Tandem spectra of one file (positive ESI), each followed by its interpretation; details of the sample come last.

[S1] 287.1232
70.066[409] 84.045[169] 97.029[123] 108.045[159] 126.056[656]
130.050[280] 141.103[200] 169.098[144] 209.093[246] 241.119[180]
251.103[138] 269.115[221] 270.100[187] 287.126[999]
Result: Tentative composition C12H19N2O6+. Another ion of the same compound would help confirm this. RT 166 s.
Peak assignments: m/z 287.126 C12H19N2O6+ precursor; m/z 269.115 C12H17N2O5+ (loss of H2O); m/z 251.103 C12H15N2O4+ (loss of 2 H2O); m/z 241.119 C11H17N2O4+ (loss of CH2O2); m/z 209.093 C10H13N2O3+ (loss of C2H6O3); m/z 169.098 C8H13N2O2+ (loss of C4H6O4); m/z 141.103 C7H13N2O+ (loss of C5H6O5); m/z 130.050 C5H8NO3+ (loss of C7H11NO3); m/z 126.056 C6H8NO2+ (loss of C6H11NO4); m/z 108.045 C6H6NO+ (loss of C6H13NO5); m/z 97.029 C5H5O2+ (loss of C7H14N2O4); m/z 84.045 C4H6NO+; m/z 70.066 C4H8N+

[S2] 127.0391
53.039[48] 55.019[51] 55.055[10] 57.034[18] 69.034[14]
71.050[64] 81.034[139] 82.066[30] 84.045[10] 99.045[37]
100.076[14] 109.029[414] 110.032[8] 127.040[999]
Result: Ion formula C6H7O3+; adduct and structure open. RT 166 s.
Peak assignments: m/z 127.040 C6H7O3+ precursor; m/z 109.029 C6H5O2+ (loss of H2O); m/z 99.045 C5H7O2+ (loss of CO); m/z 81.034 C5H5O+ (loss of CH2O2); m/z 71.050 C4H7O+ (loss of C2O2); m/z 57.034 C3H5O+ (loss of C3H2O2); m/z 55.019 C3H3O+ (loss of C3H4O2); m/z 53.039 C4H5+ (loss of C2H2O3)

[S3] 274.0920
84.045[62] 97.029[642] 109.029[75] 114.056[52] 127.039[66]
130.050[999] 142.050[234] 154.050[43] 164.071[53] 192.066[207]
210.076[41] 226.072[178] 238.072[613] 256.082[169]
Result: Ion formula C11H16NO7+; adduct and structure open. Class: Carboxylic acids and derivatives. RT 166 s.
Peak assignments: m/z 256.082 C11H14NO6+ (loss of H2O); m/z 238.072 C11H12NO5+ (loss of 2 H2O); m/z 226.072 C10H12NO5+ (loss of CH4O2); m/z 210.076 C10H12NO4+ (loss of CH2O2 + H2O); m/z 192.066 C10H10NO3+ (loss of CH6O4); m/z 164.071 C9H10NO2+ (loss of C2H6O5); m/z 154.050 C7H8NO3+ (loss of C4H8O4); m/z 142.050 C6H8NO3+ (loss of C5H8O4); m/z 130.050 C5H8NO3+ (loss of C6H8O4); m/z 127.039 C6H7O3+ (loss of C5H9NO4); m/z 114.056 C5H8NO2+ (loss of C6H8O5); m/z 109.029 C6H5O2+ (loss of C5H11NO5); m/z 97.029 C5H5O2+ (loss of C6H11NO5); m/z 84.045 C4H6NO+ (loss of C7H10O6)

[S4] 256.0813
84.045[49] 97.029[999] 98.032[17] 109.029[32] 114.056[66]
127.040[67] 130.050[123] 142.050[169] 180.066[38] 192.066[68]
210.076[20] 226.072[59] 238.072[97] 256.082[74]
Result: Ion formula C11H14NO6+; adduct and structure open. Class: Carboxylic acids and derivatives. RT 169 s.
Peak assignments: m/z 256.082 C11H14NO6+ precursor; m/z 238.072 C11H12NO5+ (loss of H2O); m/z 226.072 C10H12NO5+ (loss of CH2O); m/z 192.066 C10H10NO3+ (loss of CH2O2 + H2O); m/z 142.050 C6H8NO3+ (loss of C5H6O3); m/z 130.050 C5H8NO3+ (loss of C6H6O3); m/z 127.040 C6H7O3+ (loss of C5H7NO3); m/z 114.056 C5H8NO2+ (loss of C6H6O4); m/z 97.029 C5H5O2+ (loss of C6H9NO4); m/z 84.045 C4H6NO+ (loss of C7H8O5)

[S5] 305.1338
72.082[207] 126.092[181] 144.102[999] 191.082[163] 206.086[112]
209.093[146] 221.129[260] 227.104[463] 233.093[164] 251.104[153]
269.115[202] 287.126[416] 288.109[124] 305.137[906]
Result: Ion formula C12H21N2O7+; adduct and structure open. Another ion of the same compound would help confirm this. RT 169 s.
Peak assignments: m/z 305.137 C12H21N2O7+ precursor; m/z 288.109 C12H18NO7+ (loss of NH3); m/z 287.126 C12H19N2O6+ (loss of H2O); m/z 269.115 C12H17N2O5+ (loss of 2 H2O); m/z 251.104 C12H15N2O4+ (loss of 3 H2O); m/z 233.093 C12H13N2O3+ (loss of H8O4); m/z 227.104 C10H15N2O4+ (loss of C2H6O3); m/z 209.093 C10H13N2O3+ (loss of C2H8O4); m/z 191.082 C10H11N2O2+ (loss of C2H10O5); m/z 144.102 C7H14NO2+ (loss of C5H7NO5); m/z 126.092 C7H12NO+ (loss of C5H9NO6); m/z 72.082 C4H10N+

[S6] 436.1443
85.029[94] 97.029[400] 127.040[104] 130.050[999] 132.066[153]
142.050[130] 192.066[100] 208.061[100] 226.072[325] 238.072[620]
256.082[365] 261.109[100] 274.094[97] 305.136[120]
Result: Ion formula C17H26NO12+; adduct and structure open. RT 170 s.
Peak assignments: m/z 274.094 C11H16NO7+ (loss of C6H10O5); m/z 256.082 C11H14NO6+ (loss of C6H12O6); m/z 238.072 C11H12NO5+ (loss of C6H14O7); m/z 226.072 C10H12NO5+; m/z 208.061 C10H10NO4+; m/z 192.066 C10H10NO3+; m/z 142.050 C6H8NO3+; m/z 132.066 C5H10NO3+; m/z 130.050 C5H8NO3+; m/z 127.040 C6H7O3+; m/z 97.029 C5H5O2+; m/z 85.029 C4H5O2+

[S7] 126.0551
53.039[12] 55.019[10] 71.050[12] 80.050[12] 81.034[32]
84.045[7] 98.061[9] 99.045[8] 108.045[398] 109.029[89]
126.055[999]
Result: Ion formula C6H8NO2+; adduct and structure open. RT 170 s.
Peak assignments: m/z 126.055 C6H8NO2+ precursor; m/z 109.029 C6H5O2+ (loss of NH3); m/z 108.045 C6H6NO+ (loss of H2O); m/z 81.034 C5H5O+ (loss of CH3NO)

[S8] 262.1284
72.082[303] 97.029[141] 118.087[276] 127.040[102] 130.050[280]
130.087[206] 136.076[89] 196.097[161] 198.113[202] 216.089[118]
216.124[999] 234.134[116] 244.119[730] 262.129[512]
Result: Ion formula C11H20NO6+; adduct and structure open. Class: Carboxylic acids and derivatives. RT 171 s.
Peak assignments: m/z 262.129 C11H20NO6+ precursor; m/z 244.119 C11H18NO5+ (loss of H2O); m/z 234.134 C10H20NO5+ (loss of CO); m/z 216.124 C10H18NO4+ (loss of CH2O2); m/z 198.113 C10H16NO3+ (loss of CH2O2 + H2O); m/z 196.097 C10H14NO3+ (loss of CH6O3); m/z 136.076 C8H10NO+ (loss of C3H10O5); m/z 130.087 C6H12NO2+ (loss of C5H8O4); m/z 130.050 C5H8NO3+ (loss of C6H12O3); m/z 127.040 C6H7O3+ (loss of C5H13NO3); m/z 118.087 C5H12NO2+ (loss of C6H8O4); m/z 97.029 C5H5O2+ (loss of C6H15NO4); m/z 72.082 C4H10N+ (loss of C7H10O6)

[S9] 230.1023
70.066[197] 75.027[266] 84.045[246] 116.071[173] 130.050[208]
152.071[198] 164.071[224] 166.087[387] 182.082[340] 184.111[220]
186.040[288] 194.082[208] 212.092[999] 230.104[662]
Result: Ion formula C10H16NO5+; adduct and structure open. RT 171 s.
Peak assignments: m/z 230.104 C10H16NO5+ precursor; m/z 212.092 C10H14NO4+ (loss of H2O); m/z 194.082 C10H12NO3+ (loss of 2 H2O); m/z 186.040 C7H8NO5+ (loss of C3H8); m/z 182.082 C9H12NO3+ (loss of CH4O2); m/z 166.087 C9H12NO2+ (loss of CH2O2 + H2O); m/z 164.071 C9H10NO2+ (loss of CH6O3); m/z 152.071 C8H10NO2+ (loss of C2H6O3); m/z 130.050 C5H8NO3+ (loss of C5H8O2); m/z 116.071 C5H10NO2+ (loss of C5H6O3); m/z 84.045 C4H6NO+ (loss of C6H10O4); m/z 70.066 C4H8N+ (loss of C6H8O5)

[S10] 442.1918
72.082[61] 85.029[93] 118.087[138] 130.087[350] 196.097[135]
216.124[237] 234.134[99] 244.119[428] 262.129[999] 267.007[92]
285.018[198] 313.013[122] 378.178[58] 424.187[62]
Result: Likely formula C17H31NO12 ([M+H]+, ion C17H32NO12+). RT 171 s.
Peak assignments: m/z 378.178 C16H28NO9+ (loss of CH2O2 + H2O); m/z 262.129 C11H20NO6+ (loss of C6H12O6); m/z 244.119 C11H18NO5+ (loss of C6H14O7); m/z 234.134 C10H20NO5+; m/z 216.124 C10H18NO4+; m/z 196.097 C10H14NO3+; m/z 130.087 C6H12NO2+; m/z 118.087 C5H12NO2+; m/z 85.029 C4H5O2+; m/z 72.082 C4H10N+

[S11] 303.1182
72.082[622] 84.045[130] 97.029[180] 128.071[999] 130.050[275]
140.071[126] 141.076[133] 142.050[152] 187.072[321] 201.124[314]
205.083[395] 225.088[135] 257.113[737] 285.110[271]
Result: Likely formula C12H18N2O7 ([M+H]+, ion C12H19N2O7+). Class: Carboxylic acids and derivatives. RT 172 s.
Peak assignments: m/z 285.110 C12H17N2O6+ (loss of H2O); m/z 225.088 C10H13N2O4+ (loss of C2H6O3); m/z 205.083 C7H13N2O5+ (loss of C5H6O2); m/z 201.124 C9H17N2O3+ (loss of C3H2O4); m/z 187.072 C7H11N2O4+ (loss of C5H8O3); m/z 142.050 C6H8NO3+ (loss of C6H11NO4); m/z 140.071 C7H10NO2+ (loss of C5H9NO5); m/z 130.050 C5H8NO3+ (loss of C7H11NO4); m/z 128.071 C6H10NO2+ (loss of C6H9NO5); m/z 97.029 C5H5O2+; m/z 84.045 C4H6NO+; m/z 72.082 C4H10N+

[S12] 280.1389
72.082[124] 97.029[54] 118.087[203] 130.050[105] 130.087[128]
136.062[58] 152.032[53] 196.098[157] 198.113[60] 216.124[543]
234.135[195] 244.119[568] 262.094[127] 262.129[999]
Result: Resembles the [M+H]+ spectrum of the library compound (CC(C)CC(NC(C=O)C(O)C(O)C(O)CO)C(=O)O, m/z 294.1547); the precursor differs by -CH2. That gives C11H21NO7 ([M+H]+). Treat the relationship as a lead only. RT 172 s.
Peak assignments: m/z 262.129 C11H20NO6+ (loss of H2O); m/z 244.119 C11H18NO5+ (loss of 2 H2O); m/z 234.135 C10H20NO5+ (loss of CH2O2); m/z 216.124 C10H18NO4+ (loss of CH2O2 + H2O); m/z 198.113 C10H16NO3+ (loss of CH6O4); m/z 196.098 C10H14NO3+ (loss of CH8O4); m/z 130.050 C5H8NO3+ (loss of C6H14O4); m/z 118.087 C5H12NO2+ (loss of C6H10O5); m/z 97.029 C5H5O2+ (loss of C6H17NO5); m/z 72.082 C4H10N+

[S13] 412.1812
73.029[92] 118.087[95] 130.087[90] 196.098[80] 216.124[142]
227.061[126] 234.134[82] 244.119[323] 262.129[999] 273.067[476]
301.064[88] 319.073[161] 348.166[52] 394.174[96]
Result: Likely formula C16H29NO11 ([M+H]+, ion C16H30NO11+). Class: Carboxylic acids and derivatives. RT 172 s.
Peak assignments: m/z 394.174 C16H28NO10+ (loss of H2O); m/z 348.166 C15H26NO8+ (loss of CH2O2 + H2O); m/z 262.129 C11H20NO6+ (loss of C5H10O5); m/z 244.119 C11H18NO5+ (loss of C5H12O6); m/z 234.134 C10H20NO5+ (loss of C6H10O6); m/z 216.124 C10H18NO4+ (loss of C6H12O7); m/z 196.098 C10H14NO3+; m/z 130.087 C6H12NO2+; m/z 118.087 C5H12NO2+; m/z 73.029 C3H5O2+

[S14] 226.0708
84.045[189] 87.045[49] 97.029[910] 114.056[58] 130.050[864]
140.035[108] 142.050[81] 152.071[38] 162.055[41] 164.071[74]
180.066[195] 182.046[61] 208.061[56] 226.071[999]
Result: Ion formula C10H12NO5+; adduct and structure open. Class: Carboxylic acids and derivatives. RT 177 s.
Peak assignments: m/z 226.071 C10H12NO5+ precursor; m/z 208.061 C10H10NO4+ (loss of H2O); m/z 182.046 C8H8NO4+ (loss of C2H4O); m/z 180.066 C9H10NO3+ (loss of CH2O2); m/z 164.071 C9H10NO2+ (loss of CH2O3); m/z 162.055 C9H8NO2+ (loss of CH2O2 + H2O); m/z 152.071 C8H10NO2+ (loss of C2H2O3); m/z 142.050 C6H8NO3+ (loss of C4H4O2); m/z 140.035 C6H6NO3+ (loss of C4H6O2); m/z 130.050 C5H8NO3+ (loss of C5H4O2); m/z 114.056 C5H8NO2+ (loss of C5H4O3); m/z 97.029 C5H5O2+ (loss of C5H7NO3); m/z 87.045 C4H7O2+ (loss of C6H5NO3); m/z 84.045 C4H6NO+ (loss of C6H6O4)

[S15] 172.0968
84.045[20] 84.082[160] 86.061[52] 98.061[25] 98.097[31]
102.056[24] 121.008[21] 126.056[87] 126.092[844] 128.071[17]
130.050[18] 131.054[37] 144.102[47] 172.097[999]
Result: Ion formula C8H14NO3+; adduct and structure open. Class: Carboxylic acids and derivatives. RT 177 s.
Peak assignments: m/z 172.097 C8H14NO3+ precursor; m/z 144.102 C7H14NO2+ (loss of CO); m/z 126.092 C7H12NO+ (loss of CH2O2); m/z 126.056 C6H8NO2+ (loss of C2H6O); m/z 86.061 C4H8NO+ (loss of C4H6O2); m/z 84.082 C5H10N+ (loss of C3H4O3)

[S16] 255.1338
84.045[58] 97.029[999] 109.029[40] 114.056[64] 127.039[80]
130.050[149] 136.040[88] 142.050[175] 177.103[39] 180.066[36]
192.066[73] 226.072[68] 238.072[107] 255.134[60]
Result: Ion formula C12H19N2O4+; adduct and structure open. RT 178 s.
Peak assignments: m/z 255.134 C12H19N2O4+ precursor; m/z 192.066 C10H10NO3+ (loss of C2H9NO); m/z 142.050 C6H8NO3+ (loss of C6H11NO); m/z 136.040 C7H6NO2+ (loss of C5H13NO2); m/z 130.050 C5H8NO3+ (loss of C7H11NO); m/z 127.039 C6H7O3+ (loss of C6H12N2O); m/z 114.056 C5H8NO2+ (loss of C7H11NO2); m/z 109.029 C6H5O2+ (loss of C6H14N2O2); m/z 97.029 C5H5O2+ (loss of C7H14N2O2); m/z 84.045 C4H6NO+ (loss of C8H13NO3)

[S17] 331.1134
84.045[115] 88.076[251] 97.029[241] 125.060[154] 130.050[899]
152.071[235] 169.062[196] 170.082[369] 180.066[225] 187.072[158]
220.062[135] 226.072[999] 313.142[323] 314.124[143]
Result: Tentative composition C13H19N2O8+. RT 179 s.
Peak assignments: m/z 226.072 C10H12NO5+ (loss of C3H7NO3); m/z 220.062 C11H10NO4+ (loss of C2H9NO4); m/z 187.072 C7H11N2O4+ (loss of C6H8O4); m/z 180.066 C9H10NO3+ (loss of C4H9NO5); m/z 170.082 C8H12NO3+ (loss of C5H7NO5); m/z 169.062 C7H9N2O3+ (loss of C6H10O5); m/z 152.071 C8H10NO2+ (loss of C5H9NO6); m/z 130.050 C5H8NO3+; m/z 125.060 C7H9O2+; m/z 97.029 C5H5O2+; m/z 88.076 C4H10NO+; m/z 84.045 C4H6NO+

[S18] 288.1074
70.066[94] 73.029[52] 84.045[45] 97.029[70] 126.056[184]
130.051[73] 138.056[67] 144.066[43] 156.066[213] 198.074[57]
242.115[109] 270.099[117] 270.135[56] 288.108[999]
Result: Tentative composition C12H18NO7+. RT 180 s.
Peak assignments: m/z 288.108 C12H18NO7+ precursor; m/z 270.099 C12H16NO6+ (loss of H2O); m/z 156.066 C7H10NO3+ (loss of C5H8O4); m/z 144.066 C6H10NO3+ (loss of C6H8O4); m/z 138.056 C7H8NO2+ (loss of C5H10O5); m/z 130.051 C5H8NO3+ (loss of C7H10O4); m/z 126.056 C6H8NO2+ (loss of C6H10O5); m/z 97.029 C5H5O2+ (loss of C7H13NO5); m/z 84.045 C4H6NO+; m/z 73.029 C3H5O2+; m/z 70.066 C4H8N+

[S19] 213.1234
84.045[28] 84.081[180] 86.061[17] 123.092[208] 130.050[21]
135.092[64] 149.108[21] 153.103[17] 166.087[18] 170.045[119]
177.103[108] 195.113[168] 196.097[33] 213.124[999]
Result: Ion formula C10H17N2O3+; adduct and structure open. RT 181 s.
Peak assignments: m/z 213.124 C10H17N2O3+ precursor; m/z 196.097 C10H14NO3+ (loss of NH3); m/z 195.113 C10H15N2O2+ (loss of H2O); m/z 177.103 C10H13N2O+ (loss of 2 H2O); m/z 166.087 C9H12NO2+ (loss of CH5NO); m/z 153.103 C8H13N2O+ (loss of C2H4O2); m/z 149.108 C9H13N2+ (loss of CH2O2 + H2O); m/z 135.092 C8H11N2+ (loss of C2H6O3); m/z 130.050 C5H8NO3+ (loss of C5H9N); m/z 123.092 C7H11N2+ (loss of C3H6O3); m/z 86.061 C4H8NO+ (loss of C6H9NO2); m/z 84.081 C5H10N+ (loss of C5H7NO3); m/z 84.045 C4H6NO+ (loss of C6H11NO2)

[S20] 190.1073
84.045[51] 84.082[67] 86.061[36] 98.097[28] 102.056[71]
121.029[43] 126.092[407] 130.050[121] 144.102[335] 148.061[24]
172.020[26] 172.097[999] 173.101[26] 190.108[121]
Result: Ion formula C8H16NO4+; adduct and structure open. Class: Carboxylic acids and derivatives. RT 181 s.
Peak assignments: m/z 190.108 C8H16NO4+ precursor; m/z 172.097 C8H14NO3+ (loss of H2O); m/z 144.102 C7H14NO2+ (loss of CH2O2); m/z 130.050 C5H8NO3+ (loss of C3H8O); m/z 126.092 C7H12NO+ (loss of CH2O2 + H2O); m/z 102.056 C4H8NO2+ (loss of C4H8O2); m/z 84.082 C5H10N+ (loss of C3H6O4); m/z 84.045 C4H6NO+ (loss of C4H10O3)

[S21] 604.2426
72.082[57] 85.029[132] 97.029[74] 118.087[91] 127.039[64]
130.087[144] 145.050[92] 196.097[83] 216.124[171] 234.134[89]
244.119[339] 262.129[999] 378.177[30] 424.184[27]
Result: Likely formula C23H41NO17 ([M+H]+, ion C23H42NO17+). RT 181 s.
Peak assignments: m/z 262.129 C11H20NO6+; m/z 244.119 C11H18NO5+; m/z 234.134 C10H20NO5+; m/z 216.124 C10H18NO4+; m/z 196.097 C10H14NO3+; m/z 145.050 C6H9O4+; m/z 130.087 C6H12NO2+; m/z 127.039 C6H7O3+; m/z 118.087 C5H12NO2+; m/z 97.029 C5H5O2+; m/z 85.029 C4H5O2+; m/z 72.082 C4H10N+

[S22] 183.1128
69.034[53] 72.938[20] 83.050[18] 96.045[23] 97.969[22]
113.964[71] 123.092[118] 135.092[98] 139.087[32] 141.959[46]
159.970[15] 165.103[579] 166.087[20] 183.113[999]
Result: Ion formula C9H15N2O2+; adduct and structure open. RT 184 s.
Peak assignments: m/z 183.113 C9H15N2O2+ precursor; m/z 165.103 C9H13N2O+ (loss of H2O); m/z 139.087 C7H11N2O+ (loss of C2H4O); m/z 135.092 C8H11N2+ (loss of CH4O2); m/z 123.092 C7H11N2+ (loss of C2H4O2); m/z 69.034 C4H5O+ (loss of C5H10N2O)

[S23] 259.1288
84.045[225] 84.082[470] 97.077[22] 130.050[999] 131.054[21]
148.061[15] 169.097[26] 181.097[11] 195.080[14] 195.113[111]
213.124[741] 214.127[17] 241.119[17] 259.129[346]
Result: Likely formula C11H18N2O5 ([M+H]+, ion C11H19N2O5+). Class: Carboxylic acids and derivatives. RT 184 s.
Peak assignments: m/z 259.129 C11H19N2O5+ precursor; m/z 213.124 C10H17N2O3+ (loss of CH2O2); m/z 195.113 C10H15N2O2+ (loss of CH2O2 + H2O); m/z 130.050 C5H8NO3+ (loss of C6H11NO2); m/z 84.082 C5H10N+ (loss of C6H9NO5); m/z 84.045 C4H6NO+ (loss of C7H13NO4)

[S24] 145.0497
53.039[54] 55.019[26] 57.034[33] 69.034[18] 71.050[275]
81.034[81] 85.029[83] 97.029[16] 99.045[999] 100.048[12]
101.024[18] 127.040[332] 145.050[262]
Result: Ion formula C6H9O4+; adduct and structure open. RT 185 s.
Peak assignments: m/z 145.050 C6H9O4+ precursor; m/z 127.040 C6H7O3+ (loss of H2O); m/z 99.045 C5H7O2+ (loss of CH2O2); m/z 85.029 C4H5O2+ (loss of C2H4O2); m/z 81.034 C5H5O+ (loss of CH2O2 + H2O); m/z 71.050 C4H7O+ (loss of C2H2O3); m/z 53.039 C4H5+ (loss of C2H4O4)

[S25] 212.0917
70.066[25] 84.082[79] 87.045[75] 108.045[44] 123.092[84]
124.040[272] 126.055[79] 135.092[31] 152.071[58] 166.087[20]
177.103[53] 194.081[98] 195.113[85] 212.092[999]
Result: Likely formula C10H13NO4 ([M+H]+, ion C10H14NO4+). RT 185 s.
Peak assignments: m/z 212.092 C10H14NO4+ precursor; m/z 194.081 C10H12NO3+ (loss of H2O); m/z 166.087 C9H12NO2+ (loss of CH2O2); m/z 152.071 C8H10NO2+ (loss of C2H4O2); m/z 126.055 C6H8NO2+ (loss of C4H6O2); m/z 124.040 C6H6NO2+ (loss of C4H8O2); m/z 108.045 C6H6NO+ (loss of C4H8O3); m/z 87.045 C4H7O2+ (loss of C6H7NO2); m/z 84.082 C5H10N+ (loss of C5H4O4); m/z 70.066 C4H8N+ (loss of C6H6O4)

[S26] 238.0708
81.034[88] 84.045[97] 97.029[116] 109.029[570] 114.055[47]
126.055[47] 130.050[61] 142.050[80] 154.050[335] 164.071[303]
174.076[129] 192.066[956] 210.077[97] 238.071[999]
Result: Ion formula C11H12NO5+; adduct and structure open. Class: Carboxylic acids and derivatives. RT 186 s.
Peak assignments: m/z 238.071 C11H12NO5+ precursor; m/z 210.077 C10H12NO4+ (loss of CO); m/z 192.066 C10H10NO3+ (loss of CH2O2); m/z 164.071 C9H10NO2+ (loss of C2H2O3); m/z 154.050 C7H8NO3+ (loss of C4H4O2); m/z 142.050 C6H8NO3+ (loss of C5H4O2); m/z 130.050 C5H8NO3+ (loss of C6H4O2); m/z 126.055 C6H8NO2+ (loss of C5H4O3); m/z 114.055 C5H8NO2+ (loss of C6H4O3); m/z 109.029 C6H5O2+ (loss of C5H7NO3); m/z 97.029 C5H5O2+ (loss of C6H7NO3); m/z 84.045 C4H6NO+ (loss of C7H6O4); m/z 81.034 C5H5O+ (loss of C6H7NO4)

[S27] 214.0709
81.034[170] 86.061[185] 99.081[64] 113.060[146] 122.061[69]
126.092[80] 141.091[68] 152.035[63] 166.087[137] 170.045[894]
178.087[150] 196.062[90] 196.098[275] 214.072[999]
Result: Ion formula C9H12NO5+; adduct and structure open. RT 187 s.
Peak assignments: m/z 214.072 C9H12NO5+ precursor; m/z 196.062 C9H10NO4+ (loss of H2O); m/z 170.045 C7H8NO4+ (loss of C2H4O); m/z 152.035 C7H6NO3+ (loss of C2H6O2); m/z 126.092 C7H12NO+ (loss of C2O4); m/z 122.061 C7H8NO+ (loss of C2H4O4); m/z 113.060 C6H9O2+ (loss of C3H3NO3); m/z 99.081 C6H11O+ (loss of C3HNO4); m/z 86.061 C4H8NO+ (loss of C5H4O4); m/z 81.034 C5H5O+ (loss of C4H7NO4)

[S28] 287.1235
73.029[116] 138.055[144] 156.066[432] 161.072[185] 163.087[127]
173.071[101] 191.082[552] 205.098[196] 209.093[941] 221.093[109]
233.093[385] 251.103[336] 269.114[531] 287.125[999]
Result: Likely formula C12H18N2O6 ([M+H]+, ion C12H19N2O6+). Class: Diazines. RT 189 s.
Peak assignments: m/z 287.125 C12H19N2O6+ precursor; m/z 269.114 C12H17N2O5+ (loss of H2O); m/z 251.103 C12H15N2O4+ (loss of 2 H2O); m/z 233.093 C12H13N2O3+ (loss of 3 H2O); m/z 221.093 C11H13N2O3+ (loss of CH6O3); m/z 209.093 C10H13N2O3+ (loss of C2H6O3); m/z 205.098 C11H13N2O2+ (loss of CH6O4); m/z 191.082 C10H11N2O2+ (loss of C2H8O4); m/z 173.071 C10H9N2O+ (loss of C2H10O5); m/z 163.087 C9H11N2O+ (loss of C3H8O5); m/z 161.072 C9H9N2O+ (loss of C3H10O5); m/z 156.066 C7H10NO3+ (loss of C5H9NO3); m/z 138.055 C7H8NO2+ (loss of C5H11NO4); m/z 73.029 C3H5O2+

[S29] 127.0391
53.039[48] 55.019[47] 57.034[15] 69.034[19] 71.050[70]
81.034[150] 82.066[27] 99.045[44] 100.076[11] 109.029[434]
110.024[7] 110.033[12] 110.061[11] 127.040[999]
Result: Ion formula C6H7O3+; adduct and structure open. RT 189 s.
Peak assignments: m/z 127.040 C6H7O3+ precursor; m/z 109.029 C6H5O2+ (loss of H2O); m/z 99.045 C5H7O2+ (loss of CO); m/z 81.034 C5H5O+ (loss of CH2O2); m/z 71.050 C4H7O+ (loss of C2O2); m/z 69.034 C4H5O+ (loss of C2H2O2); m/z 55.019 C3H3O+ (loss of C3H4O2); m/z 53.039 C4H5+ (loss of C2H2O3)

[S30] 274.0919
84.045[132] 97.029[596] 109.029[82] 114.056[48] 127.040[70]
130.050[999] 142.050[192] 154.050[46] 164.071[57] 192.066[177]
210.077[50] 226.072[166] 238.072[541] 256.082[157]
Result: Ion formula C11H16NO7+; adduct and structure open. Class: Carboxylic acids and derivatives. RT 189 s.
Peak assignments: m/z 256.082 C11H14NO6+ (loss of H2O); m/z 238.072 C11H12NO5+ (loss of 2 H2O); m/z 226.072 C10H12NO5+ (loss of CH4O2); m/z 210.077 C10H12NO4+ (loss of CH2O2 + H2O); m/z 192.066 C10H10NO3+ (loss of CH6O4); m/z 164.071 C9H10NO2+ (loss of C2H6O5); m/z 154.050 C7H8NO3+ (loss of C4H8O4); m/z 142.050 C6H8NO3+ (loss of C5H8O4); m/z 130.050 C5H8NO3+ (loss of C6H8O4); m/z 127.040 C6H7O3+ (loss of C5H9NO4); m/z 114.056 C5H8NO2+ (loss of C6H8O5); m/z 109.029 C6H5O2+ (loss of C5H11NO5); m/z 97.029 C5H5O2+ (loss of C6H11NO5); m/z 84.045 C4H6NO+ (loss of C7H10O6)
Chance of each structure for C11H17NO8 [M+H-H2O]+: N-Fructosyl pyroglutamate, O=C(O)C1CCC(=O)N1CC1(O)OC(CO)C(O)C1O (12%); O=C(O)C1CCC(=O)N1CC1(O)OCC(O)C(O)C1O (7%); O=C(CN1C(=O)CCC1C(=O)O)C(O)C(O)C(O)CO (4%); something else (77%)

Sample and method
Source given for the study: cereal vinegar sediment (food)
MS platform: Q Exactive HF-X
Material: cereal vinegar sediment
Method: positive mode, HSS T3, Q Exactive HF-X
Extract: 80% methanol
Dataset: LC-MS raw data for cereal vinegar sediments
